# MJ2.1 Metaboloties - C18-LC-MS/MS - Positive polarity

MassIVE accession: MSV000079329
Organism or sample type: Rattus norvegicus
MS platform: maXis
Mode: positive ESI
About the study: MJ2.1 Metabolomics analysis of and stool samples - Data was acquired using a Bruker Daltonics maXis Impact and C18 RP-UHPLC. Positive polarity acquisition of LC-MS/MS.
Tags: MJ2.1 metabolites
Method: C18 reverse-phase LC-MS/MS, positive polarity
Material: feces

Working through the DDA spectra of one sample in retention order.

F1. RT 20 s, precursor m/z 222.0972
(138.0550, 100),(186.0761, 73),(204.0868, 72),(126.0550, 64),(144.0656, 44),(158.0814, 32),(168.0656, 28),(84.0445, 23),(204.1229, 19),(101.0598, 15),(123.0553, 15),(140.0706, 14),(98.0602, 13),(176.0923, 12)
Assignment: Likely formula C8H15NO6 ([M+H]+, ion C8H16NO6+).
Peak assignments: m/z 84.0445 C4H6NO+; m/z 98.0602 C5H8NO+; m/z 101.0598 C5H9O2+; m/z 126.0550 C6H8NO2+ (loss of C2H8O4); m/z 138.0550 C7H8NO2+ (loss of CH8O4); m/z 140.0706 C7H10NO2+ (loss of CH6O4); m/z 144.0656 C6H10NO3+ (loss of C2H6O3); m/z 158.0814 C7H12NO3+ (loss of CH2O2 + H2O); m/z 168.0656 C8H10NO3+ (loss of 3 H2O); m/z 176.0923 C7H14NO4+ (loss of CH2O2); m/z 186.0761 C8H12NO4+ (loss of 2 H2O); m/z 204.0868 C8H14NO5+ (loss of H2O)
Candidates for C8H15NO6 [M+H]+, with the chance of each: N-Acetyl-D-Mannosamine, CC(=O)NC(C=O)C(O)C(O)C(O)CO: 0.11; N-acetylglucosamine, CC(=O)NC1C(O)OC(CO)C(O)C1O: 0.10; CN(C=O)C1C(O)OC(CO)C(O)C1O: 0.04; not listed: 0.75

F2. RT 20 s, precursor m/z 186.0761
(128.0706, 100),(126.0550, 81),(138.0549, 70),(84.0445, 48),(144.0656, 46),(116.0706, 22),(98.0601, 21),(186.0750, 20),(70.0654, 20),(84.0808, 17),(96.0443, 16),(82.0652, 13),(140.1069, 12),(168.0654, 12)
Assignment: The ion is C8H12NO4+.
Peak assignments: m/z 70.0654 C4H8N+; m/z 82.0652 C5H8N+; m/z 84.0445 C4H6NO+; m/z 84.0808 C5H10N+; m/z 96.0443 C5H6NO+ (loss of C3H6O3); m/z 98.0601 C5H8NO+ (loss of C3H4O3); m/z 116.0706 C5H10NO2+ (loss of C3H2O2); m/z 126.0550 C6H8NO2+ (loss of C2H4O2); m/z 128.0706 C6H10NO2+ (loss of C2H2O2); m/z 138.0549 C7H8NO2+ (loss of CH4O2); m/z 144.0656 C6H10NO3+ (loss of C2H2O); m/z 168.0654 C8H10NO3+ (loss of H2O); m/z 186.0750 C8H12NO4+ precursor

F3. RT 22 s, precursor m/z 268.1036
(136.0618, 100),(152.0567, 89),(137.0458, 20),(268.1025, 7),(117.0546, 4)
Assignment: Likely formula C10H13N5O4 ([M+H]+, ion C10H14N5O4+). Likely class: Purine nucleosides.
Peak assignments: m/z 136.0618 C5H6N5+; m/z 137.0458 C5H5N4O+; m/z 152.0567 C5H6N5O+; m/z 268.1025 C10H14N5O4+ precursor
Candidates for C10H13N5O4 [M+H]+, with the chance of each: 2'-Deoxyguanosine, N=c1nc(O)c2ncn(C3CC(O)C(CO)O3)c2[nH]1: 0.14; not listed: 0.86

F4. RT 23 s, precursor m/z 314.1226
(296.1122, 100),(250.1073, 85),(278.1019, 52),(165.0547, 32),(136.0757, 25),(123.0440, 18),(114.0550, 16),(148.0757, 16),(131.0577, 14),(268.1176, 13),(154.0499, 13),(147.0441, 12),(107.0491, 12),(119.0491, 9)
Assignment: Likely formula C14H19NO7 ([M+H]+, ion C14H20NO7+).
Peak assignments: m/z 107.0491 C7H7O+; m/z 114.0550 C5H8NO2+; m/z 119.0491 C8H7O+; m/z 123.0440 C7H7O2+; m/z 136.0757 C8H10NO+; m/z 147.0441 C9H7O2+; m/z 148.0757 C9H10NO+; m/z 154.0499 C7H8NO3+; m/z 165.0547 C9H9O3+; m/z 250.1073 C13H16NO4+ (loss of CH2O2 + H2O); m/z 268.1176 C13H18NO5+ (loss of CH2O2); m/z 278.1019 C14H16NO5+ (loss of 2 H2O); m/z 296.1122 C14H18NO6+ (loss of H2O)
Candidates for C14H19NO7 [M+H]+, with the chance of each: O=C(O)C(Cc1ccc(O)cc1)NCC1(O)OCC(O)C1O (in silico): 0.13; O=C(O)C(Cc1ccc(O)cc1)NCC(=O)C(O)C(O)CO (in silico): 0.06; not listed: 0.81

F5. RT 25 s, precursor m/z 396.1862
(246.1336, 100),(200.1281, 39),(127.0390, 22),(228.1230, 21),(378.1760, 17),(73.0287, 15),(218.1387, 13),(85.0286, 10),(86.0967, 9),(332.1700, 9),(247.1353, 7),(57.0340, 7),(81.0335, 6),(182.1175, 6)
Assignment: Ion formula probably C16H30NO10+.
Peak assignments: m/z 57.0340 C3H5O+; m/z 73.0287 C3H5O2+; m/z 81.0335 C5H5O+; m/z 85.0286 C4H5O2+; m/z 86.0967 C5H12N+; m/z 127.0390 C6H7O3+; m/z 182.1175 C10H16NO2+; m/z 200.1281 C10H18NO3+; m/z 218.1387 C10H20NO4+; m/z 228.1230 C11H18NO4+; m/z 246.1336 C11H20NO5+; m/z 332.1700 C15H26NO7+ (loss of CH2O2 + H2O); m/z 378.1760 C16H28NO9+ (loss of H2O)

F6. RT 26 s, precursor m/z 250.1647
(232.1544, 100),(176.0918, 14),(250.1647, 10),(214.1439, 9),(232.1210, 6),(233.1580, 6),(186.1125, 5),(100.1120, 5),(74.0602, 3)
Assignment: Likely formula C11H23NO5 ([M+H]+, ion C11H24NO5+). Likely class: Organooxygen compounds.
Peak assignments: m/z 100.1120 C6H14N+; m/z 176.0918 C7H14NO4+ (loss of C4H10O); m/z 186.1125 C9H16NO3+ (loss of C2H8O2); m/z 214.1439 C11H20NO3+ (loss of 2 H2O); m/z 232.1544 C11H22NO4+ (loss of H2O); m/z 250.1647 C11H24NO5+ precursor
Candidates for C11H23NO5 [M+H]+, with the chance of each: 3,4,5,6-tetrahydroxy-2-(pentylamino)hexanal, CCCCCNC(C=O)C(O)C(O)C(O)CO: 0.09; CC(C)CCNCC1OC(O)(CO)C(O)C1O: 0.04; CC(C)CCNC(C=O)C(O)C(O)C(O)CO (in silico): 0.03; not listed: 0.84

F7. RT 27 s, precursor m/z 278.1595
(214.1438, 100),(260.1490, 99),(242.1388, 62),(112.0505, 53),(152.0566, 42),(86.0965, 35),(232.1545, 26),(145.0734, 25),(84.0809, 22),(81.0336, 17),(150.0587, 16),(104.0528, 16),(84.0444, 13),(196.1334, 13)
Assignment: Ion formula probably C12H24NO6+.
Peak assignments: m/z 81.0336 C5H5O+; m/z 84.0444 C4H6NO+; m/z 84.0809 C5H10N+; m/z 86.0965 C5H12N+; m/z 196.1334 C11H18NO2+ (loss of CH6O4); m/z 214.1438 C11H20NO3+ (loss of CH2O2 + H2O); m/z 232.1545 C11H22NO4+ (loss of CH2O2); m/z 242.1388 C12H20NO4+ (loss of 2 H2O); m/z 260.1490 C12H22NO5+ (loss of H2O)

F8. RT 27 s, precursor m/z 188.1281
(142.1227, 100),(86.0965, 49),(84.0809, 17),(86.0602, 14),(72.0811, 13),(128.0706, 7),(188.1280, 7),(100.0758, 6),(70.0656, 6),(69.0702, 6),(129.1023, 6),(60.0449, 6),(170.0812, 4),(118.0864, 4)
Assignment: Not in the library, but it fragments like 2-methyl-2-(piperidin-1-yl)propanoic acid (CC(C)(C(=O)O)N1CCCCC1) offset by +15.9949 = +O. Ion C9H18NO3+, neutral C9H17NO3. Treat the relationship as a lead only.
Peak assignments: m/z 60.0449 C2H6NO+; m/z 69.0702 C5H9+; m/z 70.0656 C4H8N+; m/z 84.0809 C5H10N+; m/z 86.0602 C4H8NO+; m/z 86.0965 C5H12N+; m/z 100.0758 C5H10NO+ (loss of C4H8O2); m/z 142.1227 C8H16NO+ (loss of CH2O2); m/z 188.1280 C9H18NO3+ precursor

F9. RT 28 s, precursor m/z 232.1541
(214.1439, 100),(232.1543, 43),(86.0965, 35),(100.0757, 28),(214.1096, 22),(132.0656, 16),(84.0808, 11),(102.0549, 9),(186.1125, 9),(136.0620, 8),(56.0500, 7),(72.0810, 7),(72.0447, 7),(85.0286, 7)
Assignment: The ion is C11H22NO4+. Co-elutes with F6, which gives this ion as a fragment: possibly formed in the source.
Peak assignments: m/z 56.0500 C3H6N+; m/z 72.0447 C3H6NO+; m/z 72.0810 C4H10N+; m/z 84.0808 C5H10N+; m/z 85.0286 C4H5O2+; m/z 86.0965 C5H12N+; m/z 100.0757 C5H10NO+; m/z 102.0549 C4H8NO2+; m/z 132.0656 C5H10NO3+; m/z 186.1125 C9H16NO3+ (loss of C2H6O); m/z 214.1439 C11H20NO3+ (loss of H2O); m/z 232.1543 C11H22NO4+ precursor

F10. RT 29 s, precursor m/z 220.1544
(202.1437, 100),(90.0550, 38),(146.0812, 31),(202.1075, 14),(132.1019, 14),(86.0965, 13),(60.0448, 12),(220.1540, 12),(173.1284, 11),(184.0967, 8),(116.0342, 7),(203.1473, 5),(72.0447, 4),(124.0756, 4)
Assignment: Likely formula C10H21NO4 ([M+H]+, ion C10H22NO4+).
Peak assignments: m/z 60.0448 C2H6NO+; m/z 72.0447 C3H6NO+; m/z 86.0965 C5H12N+; m/z 90.0550 C3H8NO2+; m/z 116.0342 C4H6NO3+; m/z 132.1019 C6H14NO2+ (loss of C4H8O2); m/z 146.0812 C6H12NO3+ (loss of C4H10O); m/z 202.1437 C10H20NO3+ (loss of H2O); m/z 220.1540 C10H22NO4+ precursor

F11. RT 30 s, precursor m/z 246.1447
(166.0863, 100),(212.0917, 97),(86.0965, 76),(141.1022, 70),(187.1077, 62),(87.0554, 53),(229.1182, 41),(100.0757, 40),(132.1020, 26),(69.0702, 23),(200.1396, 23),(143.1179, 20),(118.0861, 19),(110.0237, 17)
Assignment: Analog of aspartylleucine (CC(C)CC(NC(=O)C(N)CC(=O)O)C(=O)O); mass difference -0.9840, +HN -O. Formula C10H19N3O4, [M+H]+. The scaffold is a hypothesis.
Peak assignments: m/z 69.0702 C5H9+; m/z 86.0965 C5H12N+; m/z 87.0554 C3H7N2O+; m/z 110.0237 C5H4NO2+; m/z 132.1020 C6H14NO2+; m/z 141.1022 C7H13N2O+; m/z 143.1179 C7H15N2O+; m/z 166.0863 C9H12NO2+ (loss of CH8N2O2); m/z 187.1077 C8H15N2O3+ (loss of C2H5NO); m/z 200.1396 C9H18N3O2+ (loss of CH2O2); m/z 229.1182 C10H17N2O4+ (loss of NH3)

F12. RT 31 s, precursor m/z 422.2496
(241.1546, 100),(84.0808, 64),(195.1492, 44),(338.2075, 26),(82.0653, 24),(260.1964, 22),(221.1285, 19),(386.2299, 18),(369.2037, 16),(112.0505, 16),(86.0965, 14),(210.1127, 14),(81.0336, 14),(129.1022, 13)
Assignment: Likely formula C18H35N3O8 ([M+H]+, ion C18H36N3O8+). Likely class: Carboxylic acids and derivatives.
Peak assignments: m/z 81.0336 C5H5O+; m/z 82.0653 C5H8N+; m/z 84.0808 C5H10N+; m/z 86.0965 C5H12N+; m/z 112.0505 C4H6N3O+; m/z 129.1022 C6H13N2O+; m/z 195.1492 C11H19N2O+; m/z 210.1127 C11H16NO3+; m/z 221.1285 C12H17N2O2+; m/z 241.1546 C12H21N2O3+; m/z 260.1964 C12H26N3O3+; m/z 338.2075 C17H28N3O4+ (loss of CH8O4); m/z 386.2299 C18H32N3O6+ (loss of 2 H2O)
